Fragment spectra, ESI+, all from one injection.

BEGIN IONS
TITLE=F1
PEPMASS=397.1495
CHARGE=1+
157.1014 40 C12H13+
187.1118 44 C13H15O+
201.0907 41 C13H13O2+
213.0918 48 C14H13O2+
215.1071 41 C14H15O2+
231.1022 45 C14H15O3+
245.1172 51 C15H17O3+
255.1016 48 C16H15O3+
259.0957 46 C15H15O4+
259.1343 41
273.1126 79 C16H17O4+
287.0918 49 C16H15O5+
287.1284 51 C17H19O4+
301.1077 59 C17H17O5+ (C2H8O4 lost)
301.1439 45 C18H21O4+ (CH4O5 lost)
305.1396 41
319.1184 76 C17H19O6+ (C2H6O3 lost)
333.1339 65 C18H21O6+ (CH2O2 + H2O lost)
351.1425 42
365.1256 43
379.1346 50
397.1472 100 precursor
END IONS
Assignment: Ion C19H25O9+, likely [M+H]+ of C19H24O9; structure open. Estimated probability 0.95. RT = 5.3 min

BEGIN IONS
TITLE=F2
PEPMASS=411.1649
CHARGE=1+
199.1123 33 C14H15O+
201.0910 32 C13H13O2+
203.1068 37 C13H15O2+
213.0915 34 C14H13O2+
227.1077 42 C15H15O2+
231.1019 32 C14H15O3+
245.1168 45 C15H17O3+
255.1018 47
259.0973 32 C15H15O4+
269.1176 35 C17H17O3+
273.1135 41
273.1469 33
287.1280 58 C17H19O4+
301.1076 45 C17H17O5+
305.1391 33 C17H21O5+
315.1229 56 C18H19O5+ (C2H8O4 lost)
333.1339 49 C18H21O6+ (C2H6O3 lost)
347.1494 37 C19H23O6+ (CH2O2 + H2O lost)
361.1263 38
379.1383 32 C19H23O8+ (CH4O lost)
393.1494 42
411.1663 100 precursor
END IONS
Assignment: Ion C20H27O9+, likely [M+H]+ of C20H26O9; structure open. Estimated probability 0.92. RT = 6.0 min

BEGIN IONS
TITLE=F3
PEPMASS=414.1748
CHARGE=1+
231.1022 38 C14H15O3+
241.1231 33 C16H17O2+
273.1122 52 C16H17O4+
283.1327 33 C18H19O3+
291.1224 33 C16H19O5+
301.1070 49 C17H17O5+
301.1434 49 C18H21O4+
319.1174 57 C17H19O6+ (C2H9NO3 lost)
319.1537 36 C18H23O5+ (CH5NO4 lost)
329.1390 32
333.1333 54 C18H21O6+ (CH7NO3 lost)
333.1701 47
337.1261 44
347.1122 46 C18H19O7+ (CH9NO2 lost)
347.1498 35
351.1440 63 C18H23O7+ (CH5NO2 lost)
361.1259 40
361.1662 52
365.1228 49 C18H21O8+ (CH7NO lost)
379.1386 100 C19H23O8+ (H2O + NH3 lost)
379.1764 71
397.1452 55
END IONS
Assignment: Ion formula C19H28NO9+; adduct and structure open. Estimated probability 1.00. RT = 5.7 min

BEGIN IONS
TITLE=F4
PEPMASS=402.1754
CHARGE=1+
201.0917 34 C13H13O2+
205.0857 32 C12H13O3+
219.1017 33 C13H15O3+
229.0875 35
233.1169 38 C14H17O3+
247.0967 54
261.1125 43 C15H17O4+
275.0943 30
279.1230 35 C15H19O5+
289.1073 63 C16H17O5+
293.1388 33 C16H21O5+
303.1220 31 C17H19O5+ (CH9NO4 lost)
307.1174 76 C16H19O6+ (C2H9NO3 lost)
317.1015 33 C17H17O6+ (CH11NO3 lost)
321.1333 52 C17H21O6+ (CH7NO3 lost)
325.1284 66 C16H21O7+ (C2H7NO2 lost)
335.1130 62 C17H19O7+ (CH9NO2 lost)
339.1440 57 C17H23O7+ (CH5NO2 lost)
349.1280 58 C18H21O7+ (2 H2O + NH3 lost)
353.1234 54 C17H21O8+ (CH7NO lost)
367.1385 100 C18H23O8+ (H2O + NH3 lost)
385.1491 46 C18H25O9+ (NH3 lost)
END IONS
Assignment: Ion C18H28NO9+, likely [M+NH4]+ of C18H24O9; structure open. Estimated probability 0.98. RT = 5.4 min

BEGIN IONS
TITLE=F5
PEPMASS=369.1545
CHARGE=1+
185.0960 40 C13H13O+
187.1119 49 C13H15O+
189.0910 51 C12H13O2+
203.1071 64 C13H15O2+
217.0864 46 C13H13O3+
217.1225 46 C14H17O2+
227.1069 44 C15H15O2+
231.1018 86 C14H15O3+
245.1180 84 C15H17O3+
249.1114 40 C14H17O4+
259.0971 55 C15H15O4+
259.1319 41
263.1275 45 C15H19O4+
273.1124 75 C16H17O4+ (C2H8O4 lost)
277.1083 37
291.1231 100 C16H19O5+ (C2H6O3 lost)
305.1386 55 C17H21O5+ (CH2O2 + H2O lost)
319.1177 54 C17H19O6+ (CH6O2 lost)
333.1334 49 C18H21O6+ (2 H2O lost)
337.1283 45 C17H21O7+ (CH4O lost)
351.1425 51
369.1524 39 precursor
END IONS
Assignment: Ion C18H25O8+, likely [M+H]+ of C18H24O8; structure open. Estimated probability 0.89. RT = 6.1 min

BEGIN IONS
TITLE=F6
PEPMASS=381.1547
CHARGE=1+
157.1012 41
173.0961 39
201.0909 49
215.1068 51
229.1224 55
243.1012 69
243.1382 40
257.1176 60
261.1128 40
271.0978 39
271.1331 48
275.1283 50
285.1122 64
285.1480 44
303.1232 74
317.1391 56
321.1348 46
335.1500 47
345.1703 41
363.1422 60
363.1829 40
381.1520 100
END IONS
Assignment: Unassigned. RT = 6.0 min

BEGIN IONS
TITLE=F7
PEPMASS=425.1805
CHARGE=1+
173.0963 50 C12H13O+
199.1118 53 C14H15O+
227.1078 56
231.1024 47 C14H15O3+
241.1242 60
245.1180 47 C15H17O3+
255.1385 51 C17H19O2+
259.1327 60 C16H19O3+
269.1176 62
273.1129 64 C16H17O4+
283.1332 57 C18H19O3+
287.1280 100 C17H19O4+
297.1116 57 C18H17O4+
301.1436 57 C18H21O4+
315.1227 70 C18H19O5+
329.1387 87 C19H21O5+ (C2H8O4 lost)
333.1338 48 C18H21O6+ (C3H8O3 lost)
347.1491 83 C19H23O6+ (C2H6O3 lost)
357.1331 50 C20H21O6+ (CH8O3 lost)
375.1439 65 C20H23O7+ (CH6O2 lost)
389.1564 49
407.1718 67
END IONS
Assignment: Ion C21H29O9+, likely [M+H]+ of C21H28O9; structure open. Estimated probability 0.97. RT = 6.2 min

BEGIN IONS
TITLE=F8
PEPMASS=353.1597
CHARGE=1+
145.1011 43 C11H13+
159.1170 47 C12H15+
173.0962 71 C12H13O+
187.0751 43 C12H11O2+
187.1117 65 C13H15O+
201.0912 64 C13H13O2+
201.1273 45 C14H17O+
215.1071 79 C14H15O2+
229.1225 86 C15H17O2+
233.1174 51 C14H17O3+
243.1019 48 C15H15O3+
247.1326 49 C15H19O3+
257.1174 95 C16H17O3+ (C2H8O4 lost)
261.1119 44 C15H17O4+ (C3H8O3 lost)
275.1281 100 C16H19O4+ (C2H6O3 lost)
289.1439 71 C17H21O4+ (CH2O2 + H2O lost)
293.1392 57 C16H21O5+ (C2H4O2 lost)
303.1230 48 C17H19O5+ (CH6O2 lost)
307.1546 42 C17H23O5+ (CH2O2 lost)
317.1384 52 C18H21O5+ (2 H2O lost)
335.1501 77
353.1611 78 precursor
END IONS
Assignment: Ion formula C18H25O7+; adduct and structure open. Estimated probability 1.00. RT = 6.0 min

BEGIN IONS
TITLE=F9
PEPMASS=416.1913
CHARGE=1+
201.0910 34 C13H13O2+
215.1066 40 C14H15O2+
219.1013 35 C13H15O3+
233.1178 36 C14H17O3+
243.1017 43
257.1179 32 C16H17O3+
261.1129 56
275.1280 58 C16H19O4+
289.1072 50 C16H17O5+
303.1228 67 C17H19O5+
303.1588 34 C18H23O4+
307.1173 49 C16H19O6+
321.1335 84 C17H21O6+ (C2H9NO3 lost)
331.1178 33 C18H19O6+ (CH11NO3 lost)
335.1495 56 C18H23O6+ (CH7NO3 lost)
339.1458 50
349.1289 73 C18H21O7+ (CH9NO2 lost)
353.1601 65 C18H25O7+ (CH5NO2 lost)
363.1407 52
367.1393 62 C18H23O8+ (CH7NO lost)
381.1537 100 C19H25O8+ (H2O + NH3 lost)
399.1653 43 C19H27O9+ (NH3 lost)
END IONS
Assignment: Ion C19H30NO9+, likely [M+NH4]+ of C19H26O9; structure open. Estimated probability 0.96. RT = 6.1 min

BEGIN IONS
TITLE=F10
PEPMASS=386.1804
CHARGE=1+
189.0908 23 C12H13O2+
203.1071 28 C13H15O2+
227.1073 21 C15H15O2+
231.1017 27
245.1169 43 C15H17O3+
259.0968 21 C15H15O4+
263.1281 25 C15H19O4+
273.1123 41 C16H17O4+
277.1077 21 C15H17O5+
277.1415 21
287.1280 28 C17H19O4+ (CH9NO4 lost)
291.1226 56 C16H19O5+ (C2H9NO3 lost)
305.1382 49 C17H21O5+ (CH7NO3 lost)
309.1331 35 C16H21O6+ (C2H7NO2 lost)
319.1174 38 C17H19O6+ (CH9NO2 lost)
323.1486 47 C17H23O6+ (CH5NO2 lost)
333.1327 43 C18H21O6+ (2 H2O + NH3 lost)
333.1699 28
337.1274 43 C17H21O7+ (CH7NO lost)
351.1436 100 C18H23O7+ (H2O + NH3 lost)
351.1804 22
369.1544 52 C18H25O8+ (NH3 lost)
END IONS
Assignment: Ion C18H28NO8+, likely [M+NH4]+ of C18H24O8; structure open. Estimated probability 0.97. RT = 5.7 min

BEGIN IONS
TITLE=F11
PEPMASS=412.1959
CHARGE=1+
171.1168 22 C13H15+
229.1229 23 C15H17O2+
257.1176 35
271.1331 34 C17H19O3+
275.1283 22 C16H19O4+
285.1488 29 C18H21O3+
289.1437 24 C17H21O4+
299.1278 49 C18H19O4+
303.1236 22 C17H19O5+
313.1438 37 C19H21O4+ (CH9NO4 lost)
317.1388 63 C18H21O5+ (C2H9NO3 lost)
331.1544 68 C19H23O5+ (CH7NO3 lost)
335.1501 30
345.1334 35 C19H21O6+ (CH9NO2 lost)
349.1283 22 C18H21O7+ (C2H9NO lost)
349.1647 48 C19H25O6+ (CH5NO2 lost)
359.1484 53 C20H23O6+ (2 H2O + NH3 lost)
359.1869 23
363.1447 33 C19H23O7+ (CH7NO lost)
377.1212 22
377.1598 100 C20H25O7+ (H2O + NH3 lost)
395.1727 67
END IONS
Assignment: Ion C20H30NO8+, likely [M+NH4]+ of C20H26O8; structure open. Estimated probability 0.96. RT = 5.9 min

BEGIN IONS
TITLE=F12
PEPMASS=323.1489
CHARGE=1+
157.1008 46 C12H13+
159.1167 39 C12H15+
161.0961 46 C11H13O+
171.1169 54 C13H15+
173.1326 62 C13H17+
175.1121 45 C12H15O+
185.0958 42 C13H13O+
189.0911 41 C12H13O2+
199.1115 54 C14H15O+
201.1277 50 C14H17O+
203.1068 56 C13H15O2+
217.1220 90 C14H17O2+
231.1003 44
231.1378 51 C15H19O2+ (C2H4O4 lost)
245.1173 89 C15H17O3+ (C2H6O3 lost)
259.1328 52 C16H19O3+ (CH2O2 + H2O lost)
263.1269 67 C15H19O4+ (C2H4O2 lost)
277.1441 54 C16H21O4+ (CH2O2 lost)
287.1641 41
291.1242 44
305.1385 84 C17H21O5+ (H2O lost)
323.1497 100 precursor
END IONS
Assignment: Ion C17H23O6+, likely [M+H]+ of C17H22O6; structure open. Estimated probability 0.90. RT = 6.3 min

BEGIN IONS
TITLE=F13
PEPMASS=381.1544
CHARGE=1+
187.1118 52 C13H15O+
201.0909 39 C13H13O2+
215.1073 51 C14H15O2+
229.1225 56 C15H17O2+
243.1018 52 C15H15O3+
257.1178 60 C16H17O3+
261.1125 41 C15H17O4+
271.1333 38 C17H19O3+
275.1283 60 C16H19O4+
285.1124 56 C17H17O4+ (C2H8O4 lost)
289.1106 38
299.1283 42 C18H19O4+ (CH6O4 lost)
303.1230 75 C17H19O5+ (C2H6O3 lost)
317.1392 54 C18H21O5+ (CH2O2 + H2O lost)
321.1340 41 C17H21O6+ (C2H4O2 lost)
331.1150 40
335.1498 44 C18H23O6+ (CH2O2 lost)
345.1336 43 C19H21O6+ (2 H2O lost)
345.1703 38
349.1287 39 C18H21O7+ (CH4O lost)
363.1408 67
381.1534 100 precursor
END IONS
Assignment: Ion C19H25O8+, likely [M+H]+ of C19H24O8; structure open. Estimated probability 0.91. RT = 5.8 min

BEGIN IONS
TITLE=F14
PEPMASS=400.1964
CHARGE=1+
190.1591 69 C13H20N+
201.0919 24 C13H13O2+
217.1220 24 C14H17O2+
245.1171 28
259.1332 41 C16H19O3+
287.1284 55 C17H19O4+
291.1230 25 C16H19O5+
301.1436 32 C18H21O4+ (CH9NO4 lost)
305.1024 29 C16H17O6+ (C3H13NO2 lost)
305.1385 60 C17H21O5+ (C2H9NO3 lost)
315.1222 32 C18H19O5+ (CH11NO3 lost)
319.1179 24 C17H19O6+ (C2H11NO2 lost)
319.1541 59 C18H23O5+ (CH7NO3 lost)
323.1132 28 C16H19O7+ (C3H11NO lost)
333.1337 46 C18H21O6+ (CH9NO2 lost)
337.1281 37 C17H21O7+ (C2H9NO lost)
337.1594 40
347.1485 50 C19H23O6+ (2 H2O + NH3 lost)
351.1442 32 C18H23O7+ (CH7NO lost)
365.1220 40
365.1596 100 C19H25O7+ (H2O + NH3 lost)
383.1732 51
END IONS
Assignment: Ion formula C19H30NO8+; adduct and structure open. Estimated probability 1.00. RT = 5.9 min

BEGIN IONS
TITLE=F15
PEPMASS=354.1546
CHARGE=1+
88.0393 6 C3H6NO2+
95.0856 5 C7H11+
220.0969 32 C12H14NO3+
234.1114 5
248.0919 100 C13H14NO4+
262.1078 14 C14H16NO4+ (C3H8O3 lost)
262.1443 4 C15H20NO3+ (C2H4O4 lost)
276.1245 6
280.1182 87 C14H18NO5+ (C3H6O2 lost)
290.1021 7 C15H16NO5+ (C2H8O2 lost)
294.1347 11 C15H20NO5+ (C2H4O2 lost)
294.1702 9
301.1429 5
304.1201 5
319.1176 5 C17H19O6+ (H2O + NH3 lost)
319.1537 12
322.1289 13 C16H20NO6+ (CH4O lost)
336.1458 6
337.1277 7 C17H21O7+ (NH3 lost)
337.1649 9
354.1548 25 precursor
END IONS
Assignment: Ion formula C17H24NO7+; adduct and structure open. Estimated probability 0.95. RT = 5.8 min

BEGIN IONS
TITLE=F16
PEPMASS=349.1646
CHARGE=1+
157.1013 37 C12H13+
169.1012 39 C13H13+
183.1168 46 C14H15+
187.1115 39 C13H15O+
201.1277 39 C14H17O+
211.1122 40 C15H15O+
215.1074 50 C14H15O2+
225.1276 44 C16H17O+
229.1223 60 C15H17O2+
243.1012 37 C15H15O3+
243.1373 63 C16H19O2+
253.1232 40 C17H17O2+ (C2H8O4 lost)
257.1156 44
257.1541 48 C17H21O2+ (C2H4O4 lost)
271.0973 34 C16H15O4+ (C3H10O2 lost)
271.1333 64 C17H19O3+ (C2H6O3 lost)
285.1490 63 C18H21O3+ (CH2O2 + H2O lost)
289.1439 53 C17H21O4+ (C2H4O2 lost)
303.1593 59 C18H23O4+ (CH2O2 lost)
313.1438 47 C19H21O4+ (2 H2O lost)
331.1551 79 C19H23O5+ (H2O lost)
349.1651 100 precursor
END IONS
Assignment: Ion formula C19H25O6+; adduct and structure open. Estimated probability 1.00. RT = 6.3 min

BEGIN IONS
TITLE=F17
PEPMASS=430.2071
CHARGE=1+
190.1591 37 C13H20N+
215.1068 25 C14H15O2+
274.2164 100 C18H28NO+
275.1282 35
289.1068 30
289.1438 34 C17H21O4+
303.1229 36 C17H19O5+
317.1392 40 C18H21O5+
321.1330 27 C17H21O6+
331.1545 26 C19H23O5+ (CH9NO4 lost)
335.1121 40 C17H19O7+ (C3H13NO2 lost)
335.1500 42 C18H23O6+ (C2H9NO3 lost)
345.1334 25 C19H21O6+ (CH11NO3 lost)
349.1647 37 C19H25O6+ (CH7NO3 lost)
353.1607 30 C18H25O7+ (C2H7NO2 lost)
363.1041 27
363.1460 42
377.1628 46
381.1588 32
395.1231 33
395.1761 55
412.2864 31
END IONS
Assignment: Ion formula C20H32NO9+; adduct and structure open. Estimated probability 0.99. RT = 6.1 min

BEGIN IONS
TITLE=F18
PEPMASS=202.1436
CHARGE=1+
79.0544 6 C6H7+
83.0856 12 C6H11+
93.0699 5 C7H9+
97.1012 37 C7H13+
107.0855 31 C8H11+ (C2H9NO3 lost)
124.1122 9 C8H14N+ (C2H6O3 lost)
125.0961 50 C8H13O+ (C2H7NO2 lost)
135.0804 23 C9H11O+ (CH9NO2 lost)
142.1227 13 C8H16NO+ (C2H4O2 lost)
152.1069 8 C9H14NO+ (CH6O2 lost)
153.0910 21 C9H13O2+ (CH7NO lost)
170.1176 100 C9H16NO2+ (CH4O lost)
171.1014 4 C9H15O3+ (CH5N lost)
END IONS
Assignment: Ion formula C10H20NO3+; adduct and structure open. Estimated probability 1.00. RT = 5.6 min

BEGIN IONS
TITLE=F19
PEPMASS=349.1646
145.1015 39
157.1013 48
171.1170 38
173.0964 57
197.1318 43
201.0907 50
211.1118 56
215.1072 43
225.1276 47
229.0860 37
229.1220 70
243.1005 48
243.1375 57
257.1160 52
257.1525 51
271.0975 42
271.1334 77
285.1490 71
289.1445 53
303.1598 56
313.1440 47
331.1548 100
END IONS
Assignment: Not annotated. RT = 5.8 min

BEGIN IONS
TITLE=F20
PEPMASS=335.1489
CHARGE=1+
145.1014 30 C11H13+
157.1011 38 C12H13+
159.1169 33 C12H15+
171.1165 31 C13H15+
173.0959 34 C12H13O+
187.1123 38 C13H15O+
201.0899 28
201.1271 28 C14H17O+
211.1120 40 C15H15O+
215.1068 50 C14H15O2+
229.1220 54 C15H17O2+
243.1011 35 C15H15O3+ (C3H8O3 lost)
243.1373 39 C16H19O2+ (C2H4O4 lost)
257.1171 56 C16H17O3+ (C2H6O3 lost)
271.1333 40 C17H19O3+ (CH2O2 + H2O lost)
275.1285 46 C16H19O4+ (C2H4O2 lost)
289.1435 55 C17H21O4+ (CH2O2 lost)
299.1280 28 C18H19O4+ (2 H2O lost)
303.1273 33
317.1391 54 C18H21O5+ (H2O lost)
317.1761 33
335.1505 100 precursor
END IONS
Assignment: Ion formula C18H23O6+; adduct and structure open. Estimated probability 1.00. RT = 5.9 min

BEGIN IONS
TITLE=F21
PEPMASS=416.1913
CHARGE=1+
163.0771 36
173.0957 41 C12H13O+
243.1012 51
247.0961 38
257.1168 45 C16H17O3+
261.1125 59
275.1278 63 C16H19O4+
285.1123 44 C17H17O4+
289.1071 48 C16H17O5+
289.1434 39 C17H21O4+
303.1229 100 C17H19O5+
307.1182 42 C16H19O6+
321.0970 38 C16H17O7+ (C3H13NO2 lost)
321.1331 79 C17H21O6+ (C2H9NO3 lost)
331.1173 48 C18H19O6+ (CH11NO3 lost)
335.1490 69 C18H23O6+ (CH7NO3 lost)
349.1284 82 C18H21O7+ (CH9NO2 lost)
353.1601 59 C18H25O7+ (CH5NO2 lost)
363.1435 71 C19H23O7+ (2 H2O + NH3 lost)
367.1397 60 C18H23O8+ (CH7NO lost)
381.1565 98
399.1682 40
END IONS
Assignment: Ion C19H30NO9+, likely [M+NH4]+ of C19H26O9; structure open. Estimated probability 0.97. RT = 5.7 min

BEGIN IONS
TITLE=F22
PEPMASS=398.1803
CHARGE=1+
215.1064 25 C14H15O2+
243.1011 25
257.1172 23 C16H17O3+
271.1328 19 C17H19O3+
275.1261 21
285.1120 29 C17H17O4+
299.1283 21 C18H19O4+ (CH9NO4 lost)
303.1226 34 C17H19O5+ (C2H9NO3 lost)
317.1387 50 C18H21O5+ (CH7NO3 lost)
320.1171 20
321.1348 25
331.1177 28 C18H19O6+ (CH9NO2 lost)
335.1493 45 C18H23O6+ (CH5NO2 lost)
345.1329 43 C19H21O6+ (2 H2O + NH3 lost)
345.1704 33
349.1292 28 C18H21O7+ (CH7NO lost)
363.1440 100 C19H23O7+ (H2O + NH3 lost)
363.1819 24
366.1580 27
380.1744 25
381.1541 65 C19H25O8+ (NH3 lost)
398.1835 19 precursor
END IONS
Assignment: Ion C19H28NO8+, likely [M+NH4]+ of C19H24O8; structure open. Estimated probability 0.95. RT = 5.4 min

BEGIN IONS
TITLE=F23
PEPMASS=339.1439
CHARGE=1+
145.1015 54 C11H13+
159.0803 48 C11H11O+
159.1164 46 C12H15+
171.1170 46 C13H15+
173.0964 75 C12H13O+
187.1118 66 C13H15O+
201.0910 69 C13H13O2+
215.1073 82 C14H15O2+
219.1011 66 C13H15O3+
229.1228 50 C15H17O2+
233.1173 85 C14H17O3+
243.1015 58 C15H15O3+ (C2H8O4 lost)
261.1124 100 C15H17O4+ (C2H6O3 lost)
275.1279 92 C16H19O4+ (CH2O2 + H2O lost)
279.1233 54 C15H19O5+ (C2H4O2 lost)
289.1074 58 C16H17O5+ (CH6O2 lost)
293.1371 56
303.1591 46
307.1197 57
321.1333 87 C17H21O6+ (H2O lost)
321.1704 49
339.1440 80 precursor
END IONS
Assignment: Ion formula C17H23O7+; adduct and structure open. Estimated probability 1.00. RT = 5.6 min

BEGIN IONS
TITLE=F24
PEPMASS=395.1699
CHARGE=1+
201.0901 47
211.1115 49 C15H15O+
213.0915 43 C14H13O2+
215.1067 53 C14H15O2+
225.1277 50 C16H17O+
229.1220 71 C15H17O2+
239.1077 44
243.1019 54 C15H15O3+
253.1224 54 C17H17O2+
257.1171 75 C16H17O3+
271.1331 69 C17H19O3+
285.1486 60 C18H21O3+
289.1440 54 C17H21O4+
299.1283 86 C18H19O4+ (C2H8O4 lost)
313.1438 45 C19H21O4+ (CH6O4 lost)
317.1395 68 C18H21O5+ (C2H6O3 lost)
331.1544 85 C19H23O5+ (CH2O2 + H2O lost)
335.1517 46
345.1350 55
359.1493 56 C20H23O6+ (2 H2O lost)
377.1606 95 C20H25O7+ (H2O lost)
395.1716 100 precursor
END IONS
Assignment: Ion C20H27O8+, likely [M+H]+ of C20H26O8; structure open. Estimated probability 0.96. RT = 5.7 min

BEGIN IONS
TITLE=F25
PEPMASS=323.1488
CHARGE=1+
145.1012 37 C11H13+
157.1013 40 C12H13+
161.0960 43 C11H13O+
171.1164 42 C13H15+
175.0749 44 C11H11O2+
175.1111 42 C12H15O+
189.0909 47 C12H13O2+
199.1120 43 C14H15O+
203.1066 72 C13H15O2+
217.0866 50 C13H13O3+
217.1223 71 C14H17O2+
227.1065 39 C15H15O2+ (C2H8O4 lost)
231.1004 42
231.1375 39 C15H19O2+ (C2H4O4 lost)
245.1170 77 C15H17O3+ (C2H6O3 lost)
259.1329 63 C16H19O3+ (CH2O2 + H2O lost)
263.1267 50
277.1440 56 C16H21O4+ (CH2O2 lost)
287.1281 41 C17H19O4+ (2 H2O lost)
291.1297 46
305.1385 87 C17H21O5+ (H2O lost)
323.1505 100 precursor
END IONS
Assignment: Ion formula C17H23O6+; adduct and structure open. Estimated probability 1.00. RT = 5.7 min

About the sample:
Source given for the study: environmental samples
Instrument: Q Exactive
Extract: solid phase extraction (PPL), methanol
Method: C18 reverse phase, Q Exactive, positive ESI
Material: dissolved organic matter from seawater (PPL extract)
Study: Lab ETNP 2017 and 2018
